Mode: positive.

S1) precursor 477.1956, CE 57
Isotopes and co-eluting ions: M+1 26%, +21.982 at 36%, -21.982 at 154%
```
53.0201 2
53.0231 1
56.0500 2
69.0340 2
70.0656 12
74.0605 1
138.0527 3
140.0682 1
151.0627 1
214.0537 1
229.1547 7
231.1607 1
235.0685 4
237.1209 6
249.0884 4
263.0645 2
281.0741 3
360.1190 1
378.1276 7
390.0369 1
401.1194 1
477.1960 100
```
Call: C20H30N4NaO8+; most likely C20H30N4O8 as [M+Na]+. No structure assigned. It comes off at 2.6 min.
Possible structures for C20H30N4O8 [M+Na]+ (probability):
CC(C)C(NC(=O)C1CCCN1C(=O)C(CCC(=O)O)NC(=O)C1CCC(=O)N1)C(=O)O (in silico): 0.12
other: 0.88
Peak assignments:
477.1960: C20H30N4NaO8+ (precursor)
378.1276: C15H21N3NaO7+ (C5H9NO lost)
281.0741: C7H13N4O8+ (C13H17Na lost)
263.0645: C10H12N2NaO5+
235.0685: C6H11N4O6+
229.1547: C11H21N2O3+
151.0627: C6H7N4O+
140.0682: C5H11NNaO2+
138.0527: C5H9NNaO2+
74.0605: C3H8NO+
70.0656: C4H8N+
69.0340: C4H5O+
56.0500: C3H6N+

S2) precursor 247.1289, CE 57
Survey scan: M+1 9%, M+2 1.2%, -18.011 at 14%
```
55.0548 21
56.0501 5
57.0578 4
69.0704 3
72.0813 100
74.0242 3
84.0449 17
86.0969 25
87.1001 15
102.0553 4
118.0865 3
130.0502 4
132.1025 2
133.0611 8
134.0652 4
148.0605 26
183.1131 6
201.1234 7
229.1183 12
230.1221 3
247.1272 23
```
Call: [M+H]+ of C10H18N2O5. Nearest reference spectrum Val-Glu, CC(C)C(N)C(=O)NC(CCC(=O)O)C(=O)O; the fit is partial, so an isomer is as likely. It comes off at 2.7 min.
Peak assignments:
247.1272: C10H19N2O5+ (precursor)
148.0605: C5H10NO4+ (C5H9NO lost)
130.0502: C5H8NO3+ (C5H11NO2 lost)
102.0553: C4H8NO2+ (C6H11NO3 lost)
84.0449: C4H6NO+ (C6H13NO4 lost)
72.0813: C4H10N+ (C6H9NO5 lost)
55.0548: C4H7+ (C6H12N2O5 lost)

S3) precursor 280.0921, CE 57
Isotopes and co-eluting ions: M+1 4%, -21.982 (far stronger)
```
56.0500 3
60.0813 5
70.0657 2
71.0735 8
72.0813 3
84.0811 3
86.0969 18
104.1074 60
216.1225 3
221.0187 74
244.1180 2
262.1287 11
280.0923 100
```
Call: [M+Na]+, C8H20NO6P, C[N+](C)(C)CCOP(=O)([O-])OCC(O)CO, Glycero-3-phosphocholine [level 2]. It comes off at 2.8 min.
Peak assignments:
280.0923: C8H20NNaO6P+ (precursor)
221.0187: C5H11NaO6P+ (C3H9N lost)
104.1074: C5H14NO+ choline
86.0969: C5H12N+ (C3H8NaO6P lost)
60.0813: C3H10N+ protonated trimethylamine

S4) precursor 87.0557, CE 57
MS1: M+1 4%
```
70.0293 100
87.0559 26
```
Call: The ion is C3H7N2O+. It comes off at 2.8 min.
Possible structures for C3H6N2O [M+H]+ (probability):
2-Imidazolidinone, O=C1NCCN1: 0.14
2-aminoprop-2-enamide, C=C(N)C(N)=O: 0.04
other: 0.82
Peak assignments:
87.0559: C3H7N2O+ (precursor)
70.0293: C3H4NO+ (NH3 lost)

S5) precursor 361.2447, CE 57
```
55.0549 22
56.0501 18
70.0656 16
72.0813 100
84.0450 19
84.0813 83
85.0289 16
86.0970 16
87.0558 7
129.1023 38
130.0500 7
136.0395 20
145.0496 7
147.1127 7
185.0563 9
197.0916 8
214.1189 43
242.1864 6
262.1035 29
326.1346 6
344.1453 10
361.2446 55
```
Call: C16H33N4O5+; most likely C16H32N4O5 as [M+H]+. No structure assigned. It comes off at 2.9 min.
Peak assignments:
361.2446: C16H33N4O5+ (precursor)
242.1864: C12H24N3O2+ (C4H9NO3 lost)
214.1189: C9H16N3O3+ (C7H17NO2 lost)
197.0916: C9H13N2O3+ (C7H20N2O2 lost)
185.0563: C7H9N2O4+ (C9H24N2O lost)
147.1127: C6H15N2O2+
145.0496: C6H9O4+
136.0395: C7H6NO2+
130.0500: C5H8NO3+
129.1023: C6H13N2O+
87.0558: C3H7N2O+
86.0970: C5H12N+
85.0289: C4H5O2+
84.0813: C5H10N+
84.0450: C4H6NO+
72.0813: C4H10N+
70.0656: C4H8N+
56.0501: C3H6N+
55.0549: C4H7+

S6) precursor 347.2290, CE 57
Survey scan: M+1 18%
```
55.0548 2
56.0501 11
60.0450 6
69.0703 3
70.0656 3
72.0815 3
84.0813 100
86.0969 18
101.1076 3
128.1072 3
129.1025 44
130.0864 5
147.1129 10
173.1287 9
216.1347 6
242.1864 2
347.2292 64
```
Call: C15H31N4O5+; most likely C15H30N4O5 as [M+H]+. No structure assigned. It comes off at 2.9 min.
Possible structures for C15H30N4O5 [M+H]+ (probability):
threonylvalyllysine, CC(C)C(NC(=O)C(N)C(C)O)C(=O)NC(CCCCN)C(=O)O: 0.49
other: 0.51
Peak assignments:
347.2292: C15H31N4O5+ (precursor)
216.1347: C9H18N3O3+ (C6H13NO2 lost)
173.1287: C8H17N2O2+ (C7H14N2O3 lost)
147.1129: C6H15N2O2+
130.0864: C6H12NO2+
129.1025: C6H13N2O+
86.0969: C5H12N+
84.0813: C5H10N+
60.0450: C2H6NO+
56.0501: C3H6N+

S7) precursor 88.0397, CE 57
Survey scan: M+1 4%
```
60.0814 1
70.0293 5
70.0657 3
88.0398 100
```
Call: C3H6NO2+; most likely C3H5NO2 as [M+H]+. No structure assigned. It comes off at 2.9 min.
Possible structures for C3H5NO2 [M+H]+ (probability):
2-Oxazolidinone, O=C1NCCO1: 0.25
Dehydroalanine, C=C(N)C(=O)O: 0.23
3-aminooxetan-2-one, NC1COC1=O: 0.04
aziridine-2-carboxylic acid, O=C(O)C1CN1: 0.04
other: 0.44
Peak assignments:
88.0398: C3H6NO2+ (precursor)
70.0293: C3H4NO+ (H2O lost)

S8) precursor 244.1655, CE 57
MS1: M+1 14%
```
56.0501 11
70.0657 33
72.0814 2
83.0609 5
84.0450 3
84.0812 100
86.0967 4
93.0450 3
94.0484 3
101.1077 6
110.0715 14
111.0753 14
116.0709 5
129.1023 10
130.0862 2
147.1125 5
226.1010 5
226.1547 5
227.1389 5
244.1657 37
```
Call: Level 3: related to the [M+H]+ ion of H-Lys-Leu-OH, CC(C)CC(NC(=O)C(N)CCCCN)C(=O)O, with -CH4 (-16.0313 Da). That gives C11H21N3O3 ([M+H]+). The scaffold is a hypothesis. It comes off at 3.0 min.
Peak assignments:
244.1657: C11H22N3O3+ (precursor)
227.1389: C11H19N2O3+ (NH3 lost)
226.1547: C11H20N3O2+ (H2O lost)
147.1125: C6H15N2O2+ (C5H7NO lost)
130.0862: C6H12NO2+ (C5H10N2O lost)
129.1023: C6H13N2O+ (C5H9NO2 lost)
116.0709: C5H10NO2+ (C6H12N2O lost)
101.1077: C5H13N2+ (C6H9NO3 lost)
86.0967: C5H12N+ (C6H10N2O3 lost)
84.0812: C5H10N+ (C6H12N2O3 lost)
70.0657: C4H8N+ (C7H14N2O3 lost)
56.0501: C3H6N+ (C8H16N2O3 lost)

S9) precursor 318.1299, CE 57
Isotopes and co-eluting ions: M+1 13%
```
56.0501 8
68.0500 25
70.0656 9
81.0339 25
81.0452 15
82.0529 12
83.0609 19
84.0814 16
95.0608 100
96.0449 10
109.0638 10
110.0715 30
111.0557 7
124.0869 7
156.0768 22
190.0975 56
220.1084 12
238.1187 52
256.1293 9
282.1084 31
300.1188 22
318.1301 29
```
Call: C12H20N3O7+; most likely C12H19N3O7 as [M+H]+. No structure assigned. It comes off at 3.1 min.
Possible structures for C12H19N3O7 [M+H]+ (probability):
<small>D</small>-Fructose-<small>L</small>-histidine, O=C(O)C(Cc1cnc[nH]1)NCC(=O)C(O)C(O)C(O)CO: 0.20
N-(1-Deoxy-1-fructosyl)histidine, O=C(O)C(Cc1c[nH]cn1)NCC1(O)OC(CO)C(O)C1O: 0.12
O=C(O)C(Cc1cnc[nH]1)NCC1(O)OCC(O)C(O)C1O: 0.05
other: 0.63
Peak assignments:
318.1301: C12H20N3O7+ (precursor)
300.1188: C12H18N3O6+ (H2O lost)
282.1084: C12H16N3O5+ (2 H2O lost)
256.1293: C11H18N3O4+ (CH2O3 lost)
238.1187: C11H16N3O3+ (CH4O4 lost)
220.1084: C11H14N3O2+ (CH6O5 lost)
190.0975: C10H12N3O+ (C2H8O6 lost)
156.0768: C6H10N3O2+ (C6H10O5 lost)
124.0869: C6H10N3+ (C6H10O7 lost)
111.0557: C5H7N2O+
110.0715: C5H8N3+
109.0638: C5H7N3+•
96.0449: C5H6NO+
95.0608: C5H7N2+
84.0814: C5H10N+
83.0609: C4H7N2+
81.0452: C4H5N2+
81.0339: C5H5O+
70.0656: C4H8N+
68.0500: C4H6N+
56.0501: C3H6N+

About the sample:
MS platform: Thermo Q Exactive HF hybrid Orbitrap
Run type: pooled QC
Sample: sample source: bacterial growth media; chromatography: HILIC; ACQUITY UPLC BEH Amide (150 x 2.1mm,1.7um); factor: Pool
Project: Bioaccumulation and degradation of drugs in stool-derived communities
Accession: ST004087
